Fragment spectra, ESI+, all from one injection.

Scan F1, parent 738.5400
91.054 44 C7H7+
93.069 38 C7H9+
95.085 40 C7H11+
105.069 39 C8H9+
107.085 27 C8H11+
109.101 18 C8H13+
117.069 16 C9H9+
119.085 48 C9H11+
121.101 32 C9H13+
129.054 31 C6H9O3+
131.085 22 C10H11+
133.101 32 C10H13+
135.116 18 C10H15+
145.101 13 C11H13+
147.116 18 C11H15+
157.100 11 C12H13+
184.072 13 C5H15NO4P+
203.179 23 C15H23+
280.299 100 C19H38N+
361.272 44 C23H37O3+
378.275 39 C19H41NO4P+
389.303 12 C25H41O3+
Call: The ion is C42H77NO7P+. Class: Glycerophospholipids. (p = 1.00). It comes off at 56.9 min.

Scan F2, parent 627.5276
91.054 28 C7H7+
93.069 18 C7H9+
95.085 46 C7H11+
97.101 13 C7H13+
105.069 26 C8H9+
107.085 13 C8H11+
109.101 27 C8H13+
117.069 13 C9H9+
119.085 36 C9H11+
121.101 14 C9H13+
123.116 15 C9H15+
131.085 13 C10H11+
133.101 27 C10H13+
137.132 7 C10H17+
145.101 9 C11H13+
147.116 12 C11H15+
157.101 8 C12H13+
171.116 7 C13H15+
203.179 25 C15H23+
341.304 100 C21H41O3+
395.314 11 C24H43O4+
627.532 21 precursor
Call: Ion C41H71O4+, likely [M+H-H2O]+ of C41H72O5; structure open. (p = 0.95). It comes off at 57.3 min.

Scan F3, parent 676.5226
95.085 8 C7H11+
109.101 6 C8H13+
257.247 9 C16H33O2+
266.283 20 C18H36N+
285.241 8 C17H33O3+
313.272 100 C19H37O3+
364.259 14 C18H39NO4P+
Call: Ion C37H75NO7P+, likely [M+H]+ of C37H74NO7P; structure open. (p = 0.99). It comes off at 58.1 min.

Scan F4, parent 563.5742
95.085 46 C7H11+
97.101 77 C7H13+
109.101 100 C8H13+
111.116 85 C8H15+
121.100 5 C9H13+
123.116 70 C9H15+
125.132 37 C9H17+
127.111 16 C8H15O+
137.132 43 C10H17+
139.148 12 C10H19+
149.132 8 C11H17+
151.148 65 C11H19+
153.163 4 C11H21+
165.163 18 C12H21+
179.179 11 C13H23+
191.179 8 C14H23+
193.194 12 C14H25+
207.210 5 C15H27+
Call: Ion C38H75O2+, likely [M+H]+ of C38H74O2; structure open. (p = 0.94). It comes off at 58.2 min.

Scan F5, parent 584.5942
284.294 13 C18H38NO+
296.330 72 C20H42N+
299.317 18
310.309 7 C20H40NO+
394.439 9 C27H56N+
408.455 18 C28H58N+
422.470 9 C29H60N+
436.486 7 C30H62N+
440.444 27 C28H58NO2+
450.502 7 C31H64N+
454.460 42 C29H60NO2+
464.518 9 C32H66N+
468.476 42 C30H62NO2+
482.491 37 C31H64NO2+
496.507 37 C32H66NO2+
510.522 37 C33H68NO2+
524.538 30 C34H70NO2+
538.553 25 C35H72NO2+
550.590 7
552.570 6 C36H74NO2+
566.585 34 C37H76NO2+
584.595 100 precursor
Call: Tentative composition C37H78NO3+. (p = 0.64). It comes off at 58.3 min.

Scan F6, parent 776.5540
91.054 7 C7H7+
93.069 7 C7H9+
95.085 5 C7H11+
105.069 6 C8H9+
107.085 5 C8H11+
119.085 7 C9H11+
121.100 4 C9H13+
131.085 7 C10H11+
133.101 5 C10H13+
145.101 4 C11H13+
184.073 13 C5H15NO4P+
294.314 15 C20H40N+
385.272 100 C25H37O3+
392.290 25 C20H43NO4P+
Call: The ion is C45H79NO7P+. Class: Glycerophospholipids. (p = 1.00). It comes off at 58.4 min.

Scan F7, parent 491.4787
95.085 48 C7H11+
97.100 30 C7H13+
109.101 79 C8H13+
111.116 28 C8H15+
113.059 95 C6H9O2+
123.116 84 C9H15+
127.075 33 C7H11O2+
137.095 38 C9H13O+
137.132 76 C10H17+
141.090 33 C8H13O2+
151.111 30 C10H15O+
151.147 71 C11H19+
155.106 49 C9H15O2+
165.127 27 C11H17O+
165.163 37 C12H21+
169.122 32 C10H17O2+
179.142 33 C12H19O+
179.179 28 C13H23+
183.137 31 C11H19O2+
197.153 33 C12H21O2+
473.470 36 C33H61O+
491.478 100 precursor
Call: Tentative composition C33H63O2+. (p = 0.79). It comes off at 58.4 min.

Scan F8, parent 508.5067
95.085 21 C7H11+
97.100 10 C7H13+
104.106 41 C5H14NO+
109.101 12 C8H13+
111.116 18 C8H15+
123.116 21 C9H15+
137.131 8 C10H17+
184.073 12
237.759 6
242.247 17 C15H32NO+
256.980 6
314.056 6
407.388 6
452.327 5
480.513 12 C32H66NO+
490.449 9
490.502 28
508.500 100
Call: The ion is C33H66NO2+. (p = 0.95). It comes off at 58.4 min.

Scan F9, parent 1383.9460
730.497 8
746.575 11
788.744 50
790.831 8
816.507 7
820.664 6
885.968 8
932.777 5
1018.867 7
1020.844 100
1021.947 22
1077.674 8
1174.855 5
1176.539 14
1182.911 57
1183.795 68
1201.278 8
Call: Unassigned. It comes off at 59.4 min.

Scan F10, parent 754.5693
95.085 6 C7H11+
266.283 8 C18H36N+
363.288 20 C23H39O3+
364.259 17 C18H39NO4P+
365.303 4 C23H41O3+
391.319 100 C25H43O3+
Call: The ion is C43H81NO7P+. (p = 1.00). It comes off at 59.9 min.

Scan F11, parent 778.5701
91.054 5 C7H7+
93.069 5 C7H9+
95.085 5 C7H11+
105.069 5 C8H9+
119.085 6 C9H11+
121.101 5 C9H13+
131.085 4 C10H11+
133.101 5 C10H13+
184.073 14 C5H15NO4P+
294.314 14 C20H40N+
387.288 100 C25H39O3+
392.291 24 C20H43NO4P+
Call: The ion is C45H81NO7P+. (p = 1.00). It comes off at 60.3 min.

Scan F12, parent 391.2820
91.053 5 C7H7+
93.069 17 C7H9+
95.085 27 C7H11+
97.101 5 C7H13+
105.069 5 C8H9+
107.085 13 C8H11+
109.101 15 C8H13+
119.085 5 C9H11+
121.101 15 C9H13+
123.116 8 C9H15+
131.085 4 C10H11+
133.101 5 C10H13+
135.116 12 C10H15+
145.101 5 C11H13+
147.116 4 C11H15+
149.023 100 C8H5O3+
149.132 4 C11H17+
159.116 5 C12H15+
167.033 6 C8H7O4+
173.132 4 C13H17+
292.299 48
293.302 29
Call: Ion C24H39O4+, likely [M+H]+ of C24H38O4; structure open. (p = 1.00). It comes off at 60.3 min.
Structure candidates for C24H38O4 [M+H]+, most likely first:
17% Dioctyl Phthalate, CCCCCCCCOC(=O)c1ccccc1C(=O)OCCCCCCCC
4% 20-acetyloxyicosa-9,11-diynyl acetate, CC(=O)OCCCCCCCCC#CC#CCCCCCCCCOC(C)=O
3% dimethyl docosa-10,12-diynedioate, COC(=O)CCCCCCCCC#CC#CCCCCCCCCC(=O)OC
3% bis[(2E)-3,7-dimethylocta-2,6-dienyl] butanedioate, CC(C)=CCCC(C)=CCOC(=O)CCC(=O)OCC=C(C)CCC=C(C)C
73% other

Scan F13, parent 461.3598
95.085 9 C7H11+
97.101 7 C7H13+
107.085 5 C8H11+
109.101 15 C8H13+
111.116 7 C8H15+
121.101 7 C9H13+
123.116 11 C9H15+
125.096 12 C8H13O+
135.116 5 C10H15+
149.023 100 C8H5O3+
149.133 7 C11H17+
Call: The ion is C29H49O4+. (p = 0.94). It comes off at 60.7 min.

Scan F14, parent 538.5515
239.236 100 C16H31O+
267.267 93 C18H35O+
284.293 5 C18H38NO+
300.325 4 C19H42NO+
323.329 6 C22H43O+
520.542 13 C35H70NO+
538.551 37 precursor
Call: Ion C35H72NO2+, likely [M+H]+ of C35H71NO2; structure open. (p = 0.77). It comes off at 60.8 min.

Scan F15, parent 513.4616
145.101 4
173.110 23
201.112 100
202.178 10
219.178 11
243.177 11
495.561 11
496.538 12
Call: Unassigned. It comes off at 60.8 min.

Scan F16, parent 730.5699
95.085 19 C7H11+
97.100 13 C7H13+
107.085 4 C8H11+
109.101 12 C8H13+
111.116 5 C8H15+
121.101 9 C9H13+
123.116 6 C9H15+
135.116 10 C10H15+
149.132 6 C11H17+
184.073 7 C5H15NO4P+
266.283 32 C18H36N+
293.282 5 C20H37O+
294.314 7 C20H40N+
313.272 19 C19H37O3+
320.330 5 C22H42N+
339.288 25 C21H39O3+
364.259 17 C18H39NO4P+
367.319 100 C23H43O3+
Call: The ion is C41H81NO7P+. (p = 0.99). It comes off at 60.9 min.

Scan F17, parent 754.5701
93.069 10 C7H9+
95.085 9 C7H11+
107.085 9 C8H11+
109.101 6 C8H13+
121.101 11 C9H13+
129.054 10 C6H9O3+
131.085 6 C10H11+
135.116 8 C10H15+
145.100 5 C11H13+
159.116 6 C12H15+
173.132 4 C13H17+
205.194 13 C15H25+
271.241 18 C20H31+
294.314 19 C20H40N+
363.288 100 C23H39O3+
391.319 18 C25H43O3+
392.290 37 C20H43NO4P+
Call: The ion is C43H81NO7P+. (p = 1.00). It comes off at 61.0 min.

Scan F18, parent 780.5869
91.054 10 C7H7+
93.069 10 C7H9+
95.085 12 C7H11+
105.069 9 C8H9+
107.085 9 C8H11+
109.101 7 C8H13+
119.085 14 C9H11+
121.101 11 C9H13+
129.054 8 C6H9O3+
131.085 7 C10H11+
133.101 11 C10H13+
135.116 8 C10H15+
147.116 6 C11H15+
203.179 15 C15H23+
269.225 6 C20H29+
294.314 11 C20H40N+
322.345 17 C22H44N+
361.272 75 C23H37O3+
389.303 100 C25H41O3+
391.319 7 C25H43O3+
392.290 20 C20H43NO4P+
420.322 32 C22H47NO4P+
Call: The ion is C45H83NO7P+. Class: Glycerophospholipids. (p = 1.00). It comes off at 61.7 min.

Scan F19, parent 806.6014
91.054 19 C7H7+
93.069 18 C7H9+
95.085 18 C7H11+
105.069 17 C8H9+
107.085 13 C8H11+
117.069 11 C9H9+
119.085 24 C9H11+
121.101 17 C9H13+
129.054 13 C6H9O3+
131.085 15 C10H11+
133.101 19 C10H13+
145.101 10 C11H13+
147.116 12 C11H15+
203.179 22 C15H23+
269.225 10 C20H29+
294.314 10 C20H40N+
348.361 30 C24H46N+
361.272 100 C23H37O3+
387.288 38 C25H39O3+
392.291 14 C20H43NO4P+
415.319 42 C27H43O3+
446.338 49 C24H49NO4P+
Call: The ion is C47H85NO7P+. Class: Glycerophospholipids. (p = 0.97). It comes off at 61.9 min.

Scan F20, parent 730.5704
93.069 7 C7H9+
95.085 22 C7H11+
97.101 17 C7H13+
107.085 7 C8H11+
109.101 14 C8H13+
111.080 5 C7H11O+
111.116 7 C8H15+
121.101 19 C9H13+
123.116 7 C9H15+
135.116 17 C10H15+
149.132 10 C11H17+
184.073 17 C5H15NO4P+
247.241 4 C18H31+
265.252 4 C18H33O+
266.283 23 C18H36N+
294.314 32 C20H40N+
311.257 6 C19H35O3+
313.273 7 C19H37O3+
339.288 100 C21H39O3+
364.259 12 C18H39NO4P+
367.319 66 C23H43O3+
392.291 17 C20H43NO4P+
Call: The ion is C41H81NO7P+. (p = 0.99). It comes off at 62.0 min.

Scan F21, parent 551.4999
95.085 32 C7H11+
97.101 11 C7H13+
109.101 22 C8H13+
111.116 5 C8H15+
123.116 15 C9H15+
125.132 2 C9H17+
137.132 8 C10H17+
151.147 3 C11H19+
165.163 2 C12H21+
211.205 2 C14H27O+
221.226 4 C16H29+
239.236 22 C16H31O+
439.201 4
495.264 9
551.501 100 precursor
Call: The ion is C35H67O4+. (p = 1.00). It comes off at 62.0 min.

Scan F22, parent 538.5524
95.085 7 C7H11+
97.100 5 C7H13+
109.100 10 C8H13+
111.116 6 C8H15+
123.116 10 C9H15+
183.174 13 C12H23O+
239.236 100 C16H31O+
254.283 12 C17H36N+
267.267 96 C18H35O+
272.256 4 C16H34NO2+
272.294 8 C17H38NO+
281.048 4
282.279 4 C18H36NO+
282.316 8
300.325 11 C19H42NO+
323.329 6 C22H43O+
417.032 5
464.516 8 C32H66N+
520.542 47 C35H70NO+
Call: The ion is C35H72NO2+. (p = 0.93). It comes off at 62.2 min.

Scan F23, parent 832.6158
91.054 12 C7H7+
93.069 13 C7H9+
95.085 14 C7H11+
105.069 12 C8H9+
107.085 10 C8H11+
109.101 8 C8H13+
117.069 7 C9H9+
119.085 17 C9H11+
121.101 13 C9H13+
129.054 9 C6H9O3+
131.085 11 C10H11+
133.101 14 C10H13+
135.116 7 C10H15+
147.116 9 C11H15+
184.073 47 C5H15NO4P+
203.179 15 C15H23+
348.361 16 C24H46N+
361.272 64 C23H37O3+
374.377 21 C26H48N+
387.288 100 C25H39O3+
446.337 22 C24H49NO4P+
472.353 32 C26H51NO4P+
Call: The ion is C49H87NO7P+. (p = 0.97). It comes off at 62.2 min.

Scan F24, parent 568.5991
97.101 5 C7H13+
267.267 12 C18H35O+
268.271 12
296.330 11 C20H42N+
300.325 100 C19H42NO+
312.325 7 C20H42NO+
550.590 5 C37H76NO+
568.599 85 precursor
Call: Formula C37H77NO2 ([M+H]+), rings plus double bonds: 0. No structure assigned. It comes off at 62.3 min.

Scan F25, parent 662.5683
95.085 14 C7H11+
105.069 6 C8H9+
109.100 8 C8H13+
117.069 5 C9H9+
119.085 9 C9H11+
121.101 4 C9H13+
123.116 4 C9H15+
131.085 5 C10H11+
133.101 7 C10H13+
135.115 4 C10H15+
145.101 4 C11H13+
171.115 5 C13H15+
189.163 5 C14H21+
203.178 20 C15H23+
269.225 17 C20H29+
284.051 7
287.235 16 C20H31O+
337.309 20
341.303 100 C21H41O3+
361.272 14 C23H37O3+
Call: [M+NH4]+ of DG 18:0_20:4, C41H72O5; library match, given at the level the spectrum supports. Double-bond positions are not determined. It comes off at 62.5 min.

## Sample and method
Organism: Homo sapiens
Acquired on: LTQ Orbitrap Velos
Preparation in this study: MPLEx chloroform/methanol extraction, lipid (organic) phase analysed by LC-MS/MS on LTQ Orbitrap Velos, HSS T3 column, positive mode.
Extract: MPLEx chloroform phase (lipids)
Material: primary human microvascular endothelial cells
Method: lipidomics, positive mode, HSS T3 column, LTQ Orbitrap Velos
Time: 12 h
Treatment: mock infection
Title: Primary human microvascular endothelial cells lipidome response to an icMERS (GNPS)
